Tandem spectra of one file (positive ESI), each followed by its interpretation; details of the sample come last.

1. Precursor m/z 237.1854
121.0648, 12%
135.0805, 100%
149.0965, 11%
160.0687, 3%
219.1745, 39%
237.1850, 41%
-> The ion is C15H25O2+. Confidence 1.00. tR 12.1 min.
Peak assignments: 121.0648: C8H9O+; 135.0805: C9H11O+; 149.0965: C10H13O+; 219.1745: C15H23O+; 237.1850: precursor

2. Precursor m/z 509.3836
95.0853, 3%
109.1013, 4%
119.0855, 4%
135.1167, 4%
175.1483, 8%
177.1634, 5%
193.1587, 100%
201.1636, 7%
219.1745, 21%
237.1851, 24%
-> The ion is C30H53O6+. Confidence 0.93. tR 9.7 min.
Peak assignments: 175.1483: C13H19+; 177.1634: C13H21+; 193.1587: C13H21O+; 201.1636: C15H21+; 219.1745: C15H23O+; 237.1851: C15H25O2+

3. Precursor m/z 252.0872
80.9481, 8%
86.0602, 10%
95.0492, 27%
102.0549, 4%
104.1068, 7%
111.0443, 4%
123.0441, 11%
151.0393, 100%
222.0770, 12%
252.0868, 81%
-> The ion is C12H14NO5+. Confidence 0.97. tR 12.5 min.
Peak assignments: 86.0602: C4H8NO+; 95.0492: C6H7O+; 123.0441: C7H7O2+; 151.0393: C8H7O3+; 222.0770: C11H12NO4+; 252.0868: precursor

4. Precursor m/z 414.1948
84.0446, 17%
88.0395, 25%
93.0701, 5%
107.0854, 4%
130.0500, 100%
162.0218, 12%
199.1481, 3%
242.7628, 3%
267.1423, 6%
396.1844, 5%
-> The ion is C20H32NO6S+. Confidence 0.92. tR 9.9 min.
Peak assignments: 84.0446: C4H6NO+; 88.0395: C3H6NO2+; 93.0701: C7H9+; 130.0500: C5H8NO3+; 162.0218: C5H8NO3S+; 267.1423: C15H23O2S+; 396.1844: C20H30NO5S+

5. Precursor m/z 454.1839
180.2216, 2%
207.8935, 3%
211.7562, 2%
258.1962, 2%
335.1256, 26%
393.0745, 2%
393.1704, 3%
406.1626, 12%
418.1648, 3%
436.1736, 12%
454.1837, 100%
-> C23H29NNaO7+ fits the precursor and fragments; [M+Na]+ of C23H29NO7. Structure not assigned. tR 11.9 min.
Peak assignments: 335.1256: C19H20NaO4+; 406.1626: C22H25NNaO5+; 436.1736: C23H27NNaO6+; 454.1837: precursor

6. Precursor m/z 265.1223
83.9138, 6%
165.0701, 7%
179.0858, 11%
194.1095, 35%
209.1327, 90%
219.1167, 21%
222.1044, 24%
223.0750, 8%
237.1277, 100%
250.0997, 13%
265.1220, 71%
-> The ion is C18H17O2+. Possibly formed in the source. Confidence 0.98. tR 13.4 min.
Peak assignments: 165.0701: C13H9+; 179.0858: C14H11+; 194.1095: C15H14+•; 209.1327: C16H17+; 219.1167: C17H15+; 222.1044: C16H14O+•; 223.0750: C15H11O2+; 237.1277: C17H17O+; 250.0997: C17H14O2+•; 265.1220: precursor

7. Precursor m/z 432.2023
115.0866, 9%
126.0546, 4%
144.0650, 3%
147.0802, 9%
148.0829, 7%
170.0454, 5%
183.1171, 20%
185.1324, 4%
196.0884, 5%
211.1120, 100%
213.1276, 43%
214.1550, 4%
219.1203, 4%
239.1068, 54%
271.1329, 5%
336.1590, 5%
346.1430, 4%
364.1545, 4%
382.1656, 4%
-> The ion is C23H30NO7+. Class: Prenol lipids. Confidence 0.98. tR 11.7 min.
Peak assignments: 126.0546: C6H8NO2+; 147.0802: C10H11O+; 170.0454: C7H8NO4+; 183.1171: C14H15+; 211.1120: C15H15O+; 213.1276: C15H17O+; 239.1068: C16H15O2+; 271.1329: C17H19O3+; 336.1590: C21H22NO3+; 382.1656: C22H24NO5+

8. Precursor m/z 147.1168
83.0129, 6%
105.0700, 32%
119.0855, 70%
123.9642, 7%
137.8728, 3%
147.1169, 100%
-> The ion is C11H15+. Confidence 0.99. tR 9.7 min.
Peak assignments: 105.0700: C8H9+; 119.0855: C9H11+; 147.1169: precursor

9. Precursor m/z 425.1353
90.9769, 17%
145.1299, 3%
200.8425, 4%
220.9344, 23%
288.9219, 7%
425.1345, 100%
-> Not annotated. tR 13.2 min.

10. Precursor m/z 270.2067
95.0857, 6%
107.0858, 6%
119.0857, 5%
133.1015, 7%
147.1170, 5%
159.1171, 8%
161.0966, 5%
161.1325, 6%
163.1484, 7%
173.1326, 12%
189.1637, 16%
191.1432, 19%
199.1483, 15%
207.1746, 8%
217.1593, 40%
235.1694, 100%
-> Likely formula C15H24O3 ([M+NH4]+, ion C15H28NO3+). Confidence 0.96. tR 10.1 min.
Peak assignments: 95.0857: C7H11+; 107.0858: C8H11+; 119.0857: C9H11+; 133.1015: C10H13+; 147.1170: C11H15+; 159.1171: C12H15+; 161.1325: C12H17+; 163.1484: C12H19+; 173.1326: C13H17+; 189.1637: C14H21+; 191.1432: C13H19O+; 199.1483: C15H19+; 207.1746: C14H23O+; 217.1593: C15H21O+; 235.1694: C15H23O2+

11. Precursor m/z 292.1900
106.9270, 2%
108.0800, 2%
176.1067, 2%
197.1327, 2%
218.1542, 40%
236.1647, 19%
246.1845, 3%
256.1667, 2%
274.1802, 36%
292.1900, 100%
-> Tentative composition C17H26NO3+. Confidence 0.78. tR 9.2 min.
Peak assignments: 108.0800: C7H10N+; 176.1067: C11H14NO+; 197.1327: C15H17+; 218.1542: C14H20NO+; 236.1647: C14H22NO2+; 246.1845: C16H24NO+; 274.1802: C17H24NO2+; 292.1900: precursor
Chance of each structure for C17H25NO3 [M+H]+: 0.11 CCC1C2CCCC(=O)N3CCC(C4C(C)C(=O)OC14)C23; 0.89 other

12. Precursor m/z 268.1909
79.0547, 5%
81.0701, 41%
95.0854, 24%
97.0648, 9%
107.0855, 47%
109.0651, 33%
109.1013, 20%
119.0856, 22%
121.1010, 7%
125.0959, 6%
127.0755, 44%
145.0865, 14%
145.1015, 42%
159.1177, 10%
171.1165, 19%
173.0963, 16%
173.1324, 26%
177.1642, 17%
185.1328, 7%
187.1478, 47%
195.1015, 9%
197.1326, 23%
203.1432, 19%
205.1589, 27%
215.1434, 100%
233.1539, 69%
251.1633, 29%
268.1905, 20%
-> Likely formula C15H22O3 ([M+NH4]+, ion C15H26NO3+). Confidence 0.99. tR 11.2 min.
Peak assignments: 79.0547: C6H7+; 81.0701: C6H9+; 95.0854: C7H11+; 97.0648: C6H9O+; 107.0855: C8H11+; 109.0651: C7H9O+; 109.1013: C8H13+; 119.0856: C9H11+; 121.1010: C9H13+; 125.0959: C8H13O+; 127.0755: C7H11O2+; 145.0865: C7H13O3+; 145.1015: C11H13+; 159.1177: C12H15+; 171.1165: C13H15+; 173.0963: C12H13O+; 173.1324: C13H17+; 177.1642: C13H21+; 185.1328: C14H17+; 187.1478: C14H19+; 195.1015: C11H15O3+; 197.1326: C15H17+; 203.1432: C14H19O+; 205.1589: C14H21O+; 215.1434: C15H19O+; 233.1539: C15H21O2+; 251.1633: C15H23O3+; 268.1905: precursor

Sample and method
Species: Fusarium culmorum
Mass spectrometer: Q-Exactive
Preparation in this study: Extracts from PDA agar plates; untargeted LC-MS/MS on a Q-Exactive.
Medium: PDA agar
Treatment: monoculture
Data set: Fusarium - Serratia Interaction
Repository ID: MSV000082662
